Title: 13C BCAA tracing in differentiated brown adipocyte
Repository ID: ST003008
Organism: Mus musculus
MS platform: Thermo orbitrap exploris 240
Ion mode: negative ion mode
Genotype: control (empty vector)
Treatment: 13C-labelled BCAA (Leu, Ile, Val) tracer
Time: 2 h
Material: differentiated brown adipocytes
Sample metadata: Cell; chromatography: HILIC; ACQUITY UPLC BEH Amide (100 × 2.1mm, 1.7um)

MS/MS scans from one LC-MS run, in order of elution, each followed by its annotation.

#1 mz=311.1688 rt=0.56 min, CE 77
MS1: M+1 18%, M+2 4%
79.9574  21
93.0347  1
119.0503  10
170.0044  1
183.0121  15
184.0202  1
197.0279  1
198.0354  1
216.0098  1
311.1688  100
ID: Composition C17H27O3S-; not identified further. Class: Benzene and substituted derivatives.

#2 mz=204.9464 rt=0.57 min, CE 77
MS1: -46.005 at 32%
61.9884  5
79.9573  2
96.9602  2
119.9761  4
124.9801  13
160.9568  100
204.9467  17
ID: Composition C7H3Cl2O3-; not identified further. Class: Benzene and substituted derivatives.

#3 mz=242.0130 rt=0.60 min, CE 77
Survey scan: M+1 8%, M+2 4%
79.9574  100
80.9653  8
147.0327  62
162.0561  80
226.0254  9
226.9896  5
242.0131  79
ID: Ion C9H8NO5S-, likely [M-H]- of C9H9NO5S; structure open. Class: Organic sulfuric acids and derivatives.
Structure candidates for C9H9NO5S [M-H]-, most likely first: (6-methoxy-1H-indol-5-yl) hydrogen sulfate, COc1cc2[nH]ccc2cc1OS(=O)(=O)O 0.19; COc1cc2cc[nH]c2cc1OS(=O)(=O)O (in silico) 0.05; COc1ccc2[nH]cc(OS(=O)(=O)O)c2c1 (in silico) 0.03; something else 0.73

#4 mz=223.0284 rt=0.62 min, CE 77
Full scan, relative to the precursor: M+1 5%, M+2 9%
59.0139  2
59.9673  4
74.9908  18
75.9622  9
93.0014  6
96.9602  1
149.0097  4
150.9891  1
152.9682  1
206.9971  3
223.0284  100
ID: Precursor ion composition C7H11O6S-; no structure assigned.

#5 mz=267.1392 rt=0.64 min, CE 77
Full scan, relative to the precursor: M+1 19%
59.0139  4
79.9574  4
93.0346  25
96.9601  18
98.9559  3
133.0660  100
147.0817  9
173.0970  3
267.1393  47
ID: Fragment formulas: 147.0817 C10H11O-, 133.0660 C9H9O-, 93.0346 C6H5O-. Composition C18H19O2-; not identified further.

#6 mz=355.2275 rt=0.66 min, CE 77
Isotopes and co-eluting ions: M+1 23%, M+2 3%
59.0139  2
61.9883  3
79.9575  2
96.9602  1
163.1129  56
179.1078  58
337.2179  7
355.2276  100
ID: Main product ions: 337.2179 C23H29O2-, 179.1078 C11H15O2-, 163.1129 C11H15O-. Ion C23H31O3-, likely [M-H]- of C23H32O3; structure open. Class: Benzene and substituted derivatives.
Structure candidates for C23H32O3 [M-H]-, most likely first: Cc1cc(Cc2cc(C)cc(C(C)(C)CO)c2O)c(O)c(C(C)(C)C)c1 (in silico) 0.07; Cc1cc(Cc2cc(CO)cc(C(C)(C)C)c2O)c(O)c(C(C)(C)C)c1 (in silico) 0.06; something else 0.87

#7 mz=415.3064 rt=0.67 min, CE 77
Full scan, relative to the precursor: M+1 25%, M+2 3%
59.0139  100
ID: Composition C23H43O6-; not identified further.

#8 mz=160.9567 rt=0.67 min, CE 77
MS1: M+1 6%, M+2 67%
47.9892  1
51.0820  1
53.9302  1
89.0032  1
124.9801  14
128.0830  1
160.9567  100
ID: Ion C6H3Cl2O-, likely [M-H]- of C6H4Cl2O; structure open. Class: Benzene and substituted derivatives.
Structure candidates for C6H4Cl2O [M-H]-, most likely first: 2,5-Dichlorophenol, Oc1cc(Cl)ccc1Cl 0.30; 2,4-Dichlorophenol, Oc1ccc(Cl)cc1Cl 0.15; 3,4-Dichlorophenol, Oc1ccc(Cl)c(Cl)c1 0.06; something else 0.49

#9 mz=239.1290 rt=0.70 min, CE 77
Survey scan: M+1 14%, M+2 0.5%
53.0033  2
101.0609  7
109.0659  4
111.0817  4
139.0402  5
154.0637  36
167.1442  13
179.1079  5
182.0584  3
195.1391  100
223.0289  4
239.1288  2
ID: Ion C13H19O4-, likely [M-H]- of C13H20O4; structure open.
Structure candidates for C13H20O4 [M-H]-, most likely first: CC(C)CC(=O)C1=C(O)C(CC(C)C)OC1=O 0.07; CC(C)(C)C(=O)C1(O)OC(=O)C=C1C(C)(C)C (in silico) 0.07; something else 0.86

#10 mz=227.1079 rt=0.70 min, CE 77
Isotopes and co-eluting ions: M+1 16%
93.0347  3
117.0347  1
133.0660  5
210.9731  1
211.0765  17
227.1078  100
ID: Composition C15H15O2-; not identified further. Class: Benzene and substituted derivatives.

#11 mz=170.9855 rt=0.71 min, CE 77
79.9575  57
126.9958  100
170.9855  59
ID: Ion C7H4ClO3-, likely [M-H]- of C7H5ClO3; structure open.
Structure candidates for C7H5ClO3 [M-H]-, most likely first: 5-chlorosalicylic acid, O=C(O)c1cc(Cl)ccc1O 0.21; Meta-Chloroperoxybenzoic acid, O=C(OO)c1cccc(Cl)c1 0.08; something else 0.71

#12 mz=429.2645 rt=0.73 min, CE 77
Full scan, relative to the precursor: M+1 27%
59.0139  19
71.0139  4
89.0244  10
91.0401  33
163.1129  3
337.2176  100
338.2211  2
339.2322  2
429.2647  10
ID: Fragment formulas: 337.2176 C23H29O2-, 91.0401 C3H7O3-, 89.0244 C3H5O3-, 59.0139 C2H3O2-. Ion formula probably C26H37O5-.

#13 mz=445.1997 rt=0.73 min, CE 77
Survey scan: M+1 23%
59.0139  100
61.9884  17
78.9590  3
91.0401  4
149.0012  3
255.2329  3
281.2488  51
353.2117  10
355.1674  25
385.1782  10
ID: Level 4: C21H34O8P-.

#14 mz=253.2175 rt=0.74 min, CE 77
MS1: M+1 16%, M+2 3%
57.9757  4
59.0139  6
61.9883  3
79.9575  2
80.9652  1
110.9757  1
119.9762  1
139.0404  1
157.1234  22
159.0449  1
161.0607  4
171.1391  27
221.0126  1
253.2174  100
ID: Composition C16H29O2-; not identified further. Class: Fatty Acyls.

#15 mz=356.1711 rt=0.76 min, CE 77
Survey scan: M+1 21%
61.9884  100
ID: Composition C17H26NO7-; not identified further.

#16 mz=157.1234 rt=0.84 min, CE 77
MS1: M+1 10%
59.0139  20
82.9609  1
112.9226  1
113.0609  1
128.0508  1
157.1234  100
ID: Ion C9H17O2-, likely [M-H]- of C9H18O2; structure open.

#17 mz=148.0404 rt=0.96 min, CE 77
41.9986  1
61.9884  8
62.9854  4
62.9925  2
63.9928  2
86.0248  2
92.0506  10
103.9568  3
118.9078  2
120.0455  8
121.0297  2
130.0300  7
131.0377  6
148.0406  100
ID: Composition C8H6NO2-; not identified further. Class: Indoles and derivatives.

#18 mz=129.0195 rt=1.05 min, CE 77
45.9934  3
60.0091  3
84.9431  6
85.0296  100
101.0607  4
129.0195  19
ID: Ion C5H5O4-, likely [M-H]- of C5H6O4; structure open.
Structure candidates for C5H6O4 [M-H]-, most likely first: Itaconic acid, C=C(CC(=O)O)C(=O)O 0.34; something else 0.66

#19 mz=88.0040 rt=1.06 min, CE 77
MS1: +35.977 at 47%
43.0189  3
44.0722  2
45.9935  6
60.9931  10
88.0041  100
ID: Composition C2H2NO3-; not identified further. Class: Carboxylic acids and derivatives.

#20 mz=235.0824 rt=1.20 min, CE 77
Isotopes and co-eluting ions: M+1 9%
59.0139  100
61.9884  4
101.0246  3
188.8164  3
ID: Composition C9H15O7-; not identified further.

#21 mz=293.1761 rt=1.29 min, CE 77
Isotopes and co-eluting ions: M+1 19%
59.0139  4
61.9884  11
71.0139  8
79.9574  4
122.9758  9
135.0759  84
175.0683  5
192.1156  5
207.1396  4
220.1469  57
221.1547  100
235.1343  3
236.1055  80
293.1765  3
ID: Composition C17H25O4-; not identified further.

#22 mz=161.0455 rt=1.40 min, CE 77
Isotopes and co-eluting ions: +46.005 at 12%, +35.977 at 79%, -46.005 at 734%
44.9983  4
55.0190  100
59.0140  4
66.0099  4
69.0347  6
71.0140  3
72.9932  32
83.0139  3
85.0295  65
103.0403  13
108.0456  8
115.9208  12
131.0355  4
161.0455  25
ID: Fragments: 103.0403 C4H7O3-, 85.0295 C4H5O2-, 72.9932 C2HO3-, 69.0347 C4H5O-, 55.0190 C3H3O-, 44.9983 CHO2-. Composition C6H9O5-; not identified further.

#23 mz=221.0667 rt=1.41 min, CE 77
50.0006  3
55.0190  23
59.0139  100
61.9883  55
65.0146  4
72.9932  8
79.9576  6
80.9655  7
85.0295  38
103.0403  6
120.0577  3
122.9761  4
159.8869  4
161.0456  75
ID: Composition C8H13O7-; not identified further.

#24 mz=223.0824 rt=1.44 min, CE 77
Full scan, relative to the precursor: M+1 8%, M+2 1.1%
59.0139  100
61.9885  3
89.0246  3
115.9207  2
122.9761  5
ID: Composition C8H15O7-; not identified further.

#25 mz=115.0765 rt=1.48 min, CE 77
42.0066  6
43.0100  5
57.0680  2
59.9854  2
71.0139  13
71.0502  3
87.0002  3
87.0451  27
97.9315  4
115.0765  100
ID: Assigned ions: 87.0451 C4H7O2-, 71.0502 C4H7O-, 71.0139 C3H3O2-. Ion C6H11O2-, likely [M-H]- of C6H12O2; structure open. Class: Fatty Acyls.
Structure candidates for C6H12O2 [M-H]-, most likely first: 2,2-dimethylbutyric acid, CCC(C)(C)C(=O)O 0.44; hexanoate, CCCCCC(=O)O 0.19; 2-ethylbutyric acid, CCC(CC)C(=O)O 0.10; 2-Methylvaleric Acid, CCCC(C)C(=O)O 0.04; 4-Methylvaleric acid, CC(C)CCC(=O)O 0.03; something else 0.20

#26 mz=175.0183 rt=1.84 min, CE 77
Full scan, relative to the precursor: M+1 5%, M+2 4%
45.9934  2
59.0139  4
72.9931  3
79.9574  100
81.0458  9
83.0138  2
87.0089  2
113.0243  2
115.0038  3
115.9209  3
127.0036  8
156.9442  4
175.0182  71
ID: Ion C5H7N2O3S-, likely [M-H]- of C5H8N2O3S; structure open.
Structure candidates for C5H8N2O3S [M-H]-, most likely first: Cc1nccn1CS(=O)(=O)O (in silico) 0.14; Cn1ccnc1CS(=O)(=O)O (in silico) 0.03; something else 0.83

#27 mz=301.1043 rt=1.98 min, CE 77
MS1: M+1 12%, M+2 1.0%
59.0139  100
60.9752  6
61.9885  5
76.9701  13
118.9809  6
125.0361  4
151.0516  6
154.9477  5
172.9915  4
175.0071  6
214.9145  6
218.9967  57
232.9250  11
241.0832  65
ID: Fragment formulas: 241.0832 C10H13N2O5-, 151.0516 C7H7N2O2-, 59.0139 C2H3O2-. Composition C12H17N2O7-; not identified further. Class: Pyrimidine nucleosides.

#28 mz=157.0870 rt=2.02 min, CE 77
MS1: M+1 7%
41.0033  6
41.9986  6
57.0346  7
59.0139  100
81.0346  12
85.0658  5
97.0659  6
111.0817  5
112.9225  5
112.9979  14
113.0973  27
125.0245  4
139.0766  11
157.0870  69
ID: Fragments: 139.0766 C8H11O2-, 113.0973 C7H13O-, 97.0659 C6H9O-, 81.0346 C5H5O-, 59.0139 C2H3O2-, 57.0346 C3H5O-. Ion C8H13O3-, likely [M-H]- of C8H14O3; structure open.

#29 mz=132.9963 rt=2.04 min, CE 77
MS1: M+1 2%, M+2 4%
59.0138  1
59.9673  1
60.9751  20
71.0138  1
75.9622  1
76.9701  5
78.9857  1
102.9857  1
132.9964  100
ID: Peaks explained: 76.9701 CHO2S-, 71.0138 C3H3O2-, 60.9751 CHOS-. Ion formula probably C4H5O3S-.

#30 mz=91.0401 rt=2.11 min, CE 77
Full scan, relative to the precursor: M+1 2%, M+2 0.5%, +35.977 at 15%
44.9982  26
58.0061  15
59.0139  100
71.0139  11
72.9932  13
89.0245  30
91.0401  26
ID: Fragments: 59.0139 C2H3O2-, 44.9982 CHO2-. Composition C3H7O3-; not identified further. Class: Organooxygen compounds.
